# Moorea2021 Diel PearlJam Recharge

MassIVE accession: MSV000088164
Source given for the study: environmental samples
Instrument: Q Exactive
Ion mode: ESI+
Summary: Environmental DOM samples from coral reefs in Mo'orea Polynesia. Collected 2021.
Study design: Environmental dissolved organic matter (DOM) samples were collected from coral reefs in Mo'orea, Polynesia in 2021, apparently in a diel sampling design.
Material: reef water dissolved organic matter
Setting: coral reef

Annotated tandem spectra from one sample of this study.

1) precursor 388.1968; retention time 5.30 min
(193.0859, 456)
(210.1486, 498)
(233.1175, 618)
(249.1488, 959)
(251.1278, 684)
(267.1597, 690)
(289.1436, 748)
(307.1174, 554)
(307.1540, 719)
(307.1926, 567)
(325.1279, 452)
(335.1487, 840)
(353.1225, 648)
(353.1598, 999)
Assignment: The ion is C18H30NO8+. Estimated probability 0.98.
Peaks: 193.0859 = C11H13O3+; 210.1486 = C12H20NO2+; 249.1488 = C15H21O3+; 251.1278 = C14H19O4+; 267.1597 = C15H23O4+; 289.1436 = C17H21O4+ (CH9NO4 lost); 307.1174 = C16H19O6+ (C2H11NO2 lost); 307.1540 = C17H23O5+ (CH7NO3 lost); 325.1279 = C16H21O7+ (C2H9NO lost); 335.1487 = C18H23O6+ (2 H2O + NH3 lost); 353.1598 = C18H25O7+ (H2O + NH3 lost)

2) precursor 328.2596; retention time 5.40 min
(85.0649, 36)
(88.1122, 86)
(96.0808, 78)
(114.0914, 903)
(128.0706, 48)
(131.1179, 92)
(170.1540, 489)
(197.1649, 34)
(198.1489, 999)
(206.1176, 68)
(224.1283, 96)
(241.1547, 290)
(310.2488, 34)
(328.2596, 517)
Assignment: Likely formula C17H33N3O3 ([M+H]+, ion C17H34N3O3+). Estimated probability 0.94.
Peaks: 88.1122 = C5H14N+; 96.0808 = C6H10N+; 114.0914 = C6H12NO+; 128.0706 = C6H10NO2+; 131.1179 = C6H15N2O+; 170.1540 = C10H20NO+; 198.1489 = C11H20NO2+; 241.1547 = C12H21N2O3+ (C5H13N lost); 328.2596 = C17H34N3O3+ precursor

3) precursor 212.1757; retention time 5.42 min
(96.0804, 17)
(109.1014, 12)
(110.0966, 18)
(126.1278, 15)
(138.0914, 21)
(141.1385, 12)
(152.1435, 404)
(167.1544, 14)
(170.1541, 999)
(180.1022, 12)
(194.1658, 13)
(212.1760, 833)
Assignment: Likely formula C11H21N3O ([M+H]+, ion C11H22N3O+). Estimated probability 0.82.
Peaks: 152.1435 = C10H18N+ (CH4N2O lost); 170.1541 = C10H20NO+ (CH2N2 lost); 212.1760 = C11H22N3O+ precursor

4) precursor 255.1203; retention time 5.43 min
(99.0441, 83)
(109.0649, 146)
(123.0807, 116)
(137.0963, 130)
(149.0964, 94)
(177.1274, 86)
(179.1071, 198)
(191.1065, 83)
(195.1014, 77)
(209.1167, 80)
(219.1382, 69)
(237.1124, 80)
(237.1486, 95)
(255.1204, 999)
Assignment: Likely formula C11H20O5 ([M+Na]+, ion C11H20NaO5+). This ion alone may not settle the call. Estimated probability 0.90.
Peaks: 99.0441 = C5H7O2+; 109.0649 = C7H9O+; 123.0807 = C8H11O+; 137.0963 = C9H13O+; 149.0964 = C10H13O+; 179.1071 = C11H15O2+ (H5NaO3 lost); 195.1014 = C11H15O3+ (H5NaO2 lost); 255.1204 = C11H20NaO5+ precursor

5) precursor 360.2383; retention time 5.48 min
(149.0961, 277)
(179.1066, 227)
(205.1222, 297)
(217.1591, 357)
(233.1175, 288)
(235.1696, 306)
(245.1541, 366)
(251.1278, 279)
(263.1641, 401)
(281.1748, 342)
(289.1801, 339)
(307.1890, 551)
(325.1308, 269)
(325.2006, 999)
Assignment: Likely formula C18H30O6 ([M+NH4]+, ion C18H34NO6+). Estimated probability 0.97.
Peaks: 149.0961 = C10H13O+; 179.1066 = C11H15O2+; 217.1591 = C15H21O+; 235.1696 = C15H23O2+; 245.1541 = C16H21O2+; 263.1641 = C16H23O3+ (C2H11NO3 lost); 281.1748 = C16H25O4+ (C2H9NO2 lost); 289.1801 = C18H25O3+ (H9NO3 lost); 325.2006 = C18H29O5+ (H2O + NH3 lost)

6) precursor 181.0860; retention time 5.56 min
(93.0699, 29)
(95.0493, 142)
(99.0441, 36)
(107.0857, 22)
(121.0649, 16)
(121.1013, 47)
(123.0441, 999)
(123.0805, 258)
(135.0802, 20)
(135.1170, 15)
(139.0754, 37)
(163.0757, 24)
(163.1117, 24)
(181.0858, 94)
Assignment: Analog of Vanillin (COc1cc(C=O)ccc1O); mass difference +28.0313, +C2H4. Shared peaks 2, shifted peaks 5. That gives C10H12O3 ([M+H]+). Treat the relationship as a lead only.
Peaks: 93.0699 = C7H9+ (C3H4O3 lost); 95.0493 = C6H7O+ (C4H6O2 lost); 99.0441 = C5H7O2+ (C5H6O lost); 107.0857 = C8H11+ (C2H2O3 lost); 123.0441 = C7H7O2+ (C3H6O lost); 123.0805 = C8H11O+ (C2H2O2 lost); 135.0802 = C9H11O+ (CH2O2 lost); 139.0754 = C8H11O2+ (C2H2O lost); 163.0757 = C10H11O2+ (H2O lost); 181.0858 = C10H13O3+ precursor

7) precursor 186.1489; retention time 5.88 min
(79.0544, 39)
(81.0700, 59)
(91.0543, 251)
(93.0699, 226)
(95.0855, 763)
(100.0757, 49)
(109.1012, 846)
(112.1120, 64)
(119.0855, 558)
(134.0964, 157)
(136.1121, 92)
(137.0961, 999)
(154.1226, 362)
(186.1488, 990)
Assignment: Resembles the [M+H]+ spectrum of gabapentin (NCC1(CC(=O)O)CCCCC1, m/z 172.1332); the precursor differs by +CH2. 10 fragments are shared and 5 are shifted. That gives C10H19NO2 ([M+H]+). The link is tentative.
Peaks: 79.0544 = C6H7+; 81.0700 = C6H9+; 91.0543 = C7H7+ (C3H13NO2 lost); 93.0699 = C7H9+ (C3H11NO2 lost); 95.0855 = C7H11+ (C3H9NO2 lost); 109.1012 = C8H13+ (C2H7NO2 lost); 112.1120 = C7H14N+ (C3H6O2 lost); 119.0855 = C9H11+ (CH9NO2 lost); 136.1121 = C9H14N+ (CH6O2 lost); 137.0961 = C9H13O+ (CH7NO lost); 154.1226 = C9H16NO+ (CH4O lost); 186.1488 = C10H20NO2+ precursor

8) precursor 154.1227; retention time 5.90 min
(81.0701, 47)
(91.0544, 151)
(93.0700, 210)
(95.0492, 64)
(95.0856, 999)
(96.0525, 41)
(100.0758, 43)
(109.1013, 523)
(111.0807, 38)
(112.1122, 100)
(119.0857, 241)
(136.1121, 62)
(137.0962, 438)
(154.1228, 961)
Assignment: The ion is C9H16NO+. Estimated probability 1.00.
Peaks: 81.0701 = C6H9+ (C3H7NO lost); 91.0544 = C7H7+ (C2H9NO lost); 93.0700 = C7H9+ (C2H7NO lost); 95.0492 = C6H7O+ (C3H9N lost); 95.0856 = C7H11+ (C2H5NO lost); 100.0758 = C5H10NO+ (C4H6 lost); 109.1013 = C8H13+ (CH3NO lost); 112.1122 = C7H14N+ (C2H2O lost); 119.0857 = C9H11+ (H2O + NH3 lost); 136.1121 = C9H14N+ (H2O lost); 137.0962 = C9H13O+ (NH3 lost); 154.1228 = C9H16NO+ precursor

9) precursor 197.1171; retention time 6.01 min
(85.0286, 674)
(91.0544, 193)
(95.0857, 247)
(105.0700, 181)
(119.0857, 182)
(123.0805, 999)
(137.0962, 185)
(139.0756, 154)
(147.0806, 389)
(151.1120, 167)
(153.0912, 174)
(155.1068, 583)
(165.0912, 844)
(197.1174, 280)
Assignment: The ion is C11H17O3+. May be an in-source fragment. Estimated probability 1.00.
Peaks: 85.0286 = C4H5O2+; 91.0544 = C7H7+; 95.0857 = C7H11+; 105.0700 = C8H9+ (C3H8O3 lost); 119.0857 = C9H11+ (C2H6O3 lost); 123.0805 = C8H11O+ (C3H6O2 lost); 137.0962 = C9H13O+ (C2H4O2 lost); 139.0756 = C8H11O2+ (C3H6O lost); 147.0806 = C10H11O+ (CH6O2 lost); 151.1120 = C10H15O+ (CH2O2 lost); 153.0912 = C9H13O2+ (C2H4O lost); 155.1068 = C9H15O2+ (C2H2O lost); 165.0912 = C10H13O2+ (CH4O lost); 197.1174 = C11H17O3+ precursor

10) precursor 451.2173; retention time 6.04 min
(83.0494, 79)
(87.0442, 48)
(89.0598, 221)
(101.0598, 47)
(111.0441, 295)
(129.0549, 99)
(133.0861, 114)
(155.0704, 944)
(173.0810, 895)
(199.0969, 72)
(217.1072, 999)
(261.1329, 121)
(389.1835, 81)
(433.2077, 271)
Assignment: Likely formula C20H34O11 ([M+H]+, ion C20H35O11+). Class: Carboxylic acids and derivatives. Estimated probability 0.98.
Peaks: 83.0494 = C5H7O+; 87.0442 = C4H7O2+; 89.0598 = C4H9O2+; 101.0598 = C5H9O2+; 111.0441 = C6H7O2+; 129.0549 = C6H9O3+; 133.0861 = C6H13O3+; 155.0704 = C8H11O3+; 173.0810 = C8H13O4+; 199.0969 = C10H15O4+; 217.1072 = C10H17O5+; 261.1329 = C12H21O6+; 433.2077 = C20H33O10+ (H2O lost)
Candidates for C20H34O11 [M+H]+, with the chance of each: O=C(O)CCCCC(=O)OCCOCCOC(=O)CCCCC(=O)OCCOCCO (in silico), p=0.08; O=C(CCCCC(=O)OCCOCCOC(=O)CCCCC(=O)OCCO)OCCO (in silico), p=0.06; not listed, p=0.86

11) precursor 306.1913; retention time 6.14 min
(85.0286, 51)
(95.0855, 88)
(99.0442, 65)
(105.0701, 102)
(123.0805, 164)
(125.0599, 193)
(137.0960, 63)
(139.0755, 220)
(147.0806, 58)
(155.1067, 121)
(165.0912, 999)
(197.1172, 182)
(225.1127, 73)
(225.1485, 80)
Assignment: The ion is C14H28NO6+. Estimated probability 0.99.
Peaks: 85.0286 = C4H5O2+; 95.0855 = C7H11+; 99.0442 = C5H7O2+; 105.0701 = C8H9+; 123.0805 = C8H11O+; 125.0599 = C7H9O2+; 137.0960 = C9H13O+; 139.0755 = C8H11O2+; 147.0806 = C10H11O+; 155.1067 = C9H15O2+; 165.0912 = C10H13O2+; 197.1172 = C11H17O3+; 225.1127 = C12H17O4+ (C2H11NO2 lost); 225.1485 = C13H21O3+ (CH7NO3 lost)

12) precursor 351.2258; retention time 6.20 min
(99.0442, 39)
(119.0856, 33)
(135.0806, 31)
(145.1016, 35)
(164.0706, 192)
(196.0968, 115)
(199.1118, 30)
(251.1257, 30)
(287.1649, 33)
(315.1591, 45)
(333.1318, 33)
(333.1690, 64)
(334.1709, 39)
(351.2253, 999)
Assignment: Likely formula C17H32N2O4 ([M+Na]+, ion C17H32N2NaO4+). Class: Fatty Acyls. This ion alone may not settle the call. Estimated probability 0.93.
Peaks: 99.0442 = C5H7O2+; 119.0856 = C9H11+; 135.0806 = C9H11O+; 145.1016 = C11H13+; 164.0706 = C9H10NO2+; 196.0968 = C10H14NO3+; 199.1118 = C14H15O+; 251.1257 = C12H20NaO4+; 351.2253 = C17H32N2NaO4+ precursor

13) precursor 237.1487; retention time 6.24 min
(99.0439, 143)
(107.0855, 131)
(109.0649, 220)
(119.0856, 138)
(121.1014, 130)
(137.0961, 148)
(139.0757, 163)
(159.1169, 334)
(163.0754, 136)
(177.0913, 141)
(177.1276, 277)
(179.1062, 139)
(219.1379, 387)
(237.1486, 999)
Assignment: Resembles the [M+H-2H2O]+ spectrum of Dihydroartemisinin (CC1CCC2C(C)C(O)OC3OC4(C)CCC1C32OO4, m/z 249.1485); the precursor differs by -C. (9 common, 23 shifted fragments) That gives C14H21O3+. The formula is firmer than the structure.
Peaks: 107.0855 = C8H11+; 109.0649 = C7H9O+; 119.0856 = C9H11+; 121.1014 = C9H13+; 137.0961 = C9H13O+; 139.0757 = C8H11O2+ (C6H10O lost); 159.1169 = C12H15+ (C2H6O3 lost); 177.1276 = C12H17O+ (C2H4O2 lost); 179.1062 = C11H15O2+ (C3H6O lost); 219.1379 = C14H19O2+ (H2O lost); 237.1486 = C14H21O3+ precursor

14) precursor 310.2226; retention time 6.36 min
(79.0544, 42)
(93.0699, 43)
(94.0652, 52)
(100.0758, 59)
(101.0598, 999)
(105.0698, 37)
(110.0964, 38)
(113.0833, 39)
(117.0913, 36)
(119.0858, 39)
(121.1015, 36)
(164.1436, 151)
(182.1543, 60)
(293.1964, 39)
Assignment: The ion is C14H32NO6+. Estimated probability 1.00.
Peaks: 79.0544 = C6H7+; 93.0699 = C7H9+; 101.0598 = C5H9O2+; 164.1436 = C11H18N+; 182.1543 = C11H20NO+

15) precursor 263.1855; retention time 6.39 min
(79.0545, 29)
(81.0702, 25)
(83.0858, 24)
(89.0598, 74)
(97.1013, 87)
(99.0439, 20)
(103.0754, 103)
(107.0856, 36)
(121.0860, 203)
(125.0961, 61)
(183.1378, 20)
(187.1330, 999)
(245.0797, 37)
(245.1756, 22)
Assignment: Likely formula C13H26O5 ([M+H]+, ion C13H27O5+). Class: Fatty Acyls. Estimated probability 0.99.
Peaks: 89.0598 = C4H9O2+; 97.1013 = C7H13+; 103.0754 = C5H11O2+; 121.0860 = C5H13O3+; 125.0961 = C8H13O+; 187.1330 = C10H19O3+ (C3H8O2 lost)
Candidates for C13H26O5 [M+H]+, with the chance of each: COCCOCCOC(=O)CCCCCCCO (in silico), p=0.17; not listed, p=0.83

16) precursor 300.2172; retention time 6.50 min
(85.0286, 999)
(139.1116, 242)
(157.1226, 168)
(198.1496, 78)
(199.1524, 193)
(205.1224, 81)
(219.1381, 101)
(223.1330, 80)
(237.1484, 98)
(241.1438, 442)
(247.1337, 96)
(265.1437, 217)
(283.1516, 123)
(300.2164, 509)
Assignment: The ion is C16H30NO4+. Class: Fatty Acyls. Estimated probability 1.00.
Peaks: 85.0286 = C4H5O2+; 139.1116 = C9H15O+; 157.1226 = C9H17O2+; 198.1496 = C11H20NO2+; 205.1224 = C13H17O2+ (C3H13NO2 lost); 219.1381 = C14H19O2+ (C2H11NO2 lost); 223.1330 = C13H19O3+ (C3H11NO lost); 237.1484 = C14H21O3+ (C2H9NO lost); 241.1438 = C13H21O4+ (C3H9N lost); 300.2164 = C16H30NO4+ precursor

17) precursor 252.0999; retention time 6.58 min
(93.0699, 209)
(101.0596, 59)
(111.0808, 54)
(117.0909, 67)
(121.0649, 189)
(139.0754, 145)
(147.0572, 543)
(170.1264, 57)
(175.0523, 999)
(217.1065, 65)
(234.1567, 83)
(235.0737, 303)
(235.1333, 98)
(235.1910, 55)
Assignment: Likely formula C10H15ClO4 ([M+NH4]+, ion C10H19ClNO4+). Estimated probability 0.92.
Peaks: 93.0699 = C7H9+; 101.0596 = C5H9O2+; 111.0808 = C7H11O+; 117.0909 = C6H13O2+; 121.0649 = C8H9O+; 139.0754 = C8H11O2+; 147.0572 = C7H12ClO+; 175.0523 = C8H12ClO2+ (C2H7NO2 lost); 235.0737 = C10H16ClO4+ (NH3 lost)

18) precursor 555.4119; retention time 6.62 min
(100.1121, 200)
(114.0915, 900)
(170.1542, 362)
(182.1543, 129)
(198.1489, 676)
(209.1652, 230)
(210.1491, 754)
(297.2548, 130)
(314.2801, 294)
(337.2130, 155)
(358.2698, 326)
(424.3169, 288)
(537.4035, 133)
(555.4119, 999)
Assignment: Likely formula C29H54N4O6 ([M+H]+, ion C29H55N4O6+). Class: Fatty Acyls. Estimated probability 0.99.
Peaks: 100.1121 = C6H14N+; 114.0915 = C6H12NO+; 170.1542 = C10H20NO+; 182.1543 = C11H20NO+; 198.1489 = C11H20NO2+; 209.1652 = C12H21N2O+; 210.1491 = C12H20NO2+; 297.2548 = C17H33N2O2+; 314.2801 = C17H36N3O2+; 337.2130 = C18H29N2O4+; 358.2698 = C18H36N3O4+; 424.3169 = C23H42N3O4+; 555.4119 = C29H55N4O6+ precursor

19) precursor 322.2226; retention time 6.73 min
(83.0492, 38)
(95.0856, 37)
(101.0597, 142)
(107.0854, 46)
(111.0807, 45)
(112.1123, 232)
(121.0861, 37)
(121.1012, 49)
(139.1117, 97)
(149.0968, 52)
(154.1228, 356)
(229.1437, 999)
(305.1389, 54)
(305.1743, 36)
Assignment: The ion is C15H32NO6+. Estimated probability 0.99.
Peaks: 101.0597 = C5H9O2+; 107.0854 = C8H11+; 111.0807 = C7H11O+; 121.1012 = C9H13+; 139.1117 = C9H15O+; 149.0968 = C10H13O+; 154.1228 = C9H16NO+; 229.1437 = C12H21O4+ (C3H11NO2 lost)

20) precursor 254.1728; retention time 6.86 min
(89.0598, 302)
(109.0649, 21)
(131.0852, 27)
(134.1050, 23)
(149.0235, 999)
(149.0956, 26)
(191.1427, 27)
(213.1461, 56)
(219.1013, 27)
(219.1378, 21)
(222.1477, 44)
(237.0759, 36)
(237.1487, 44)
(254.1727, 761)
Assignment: Unassigned.
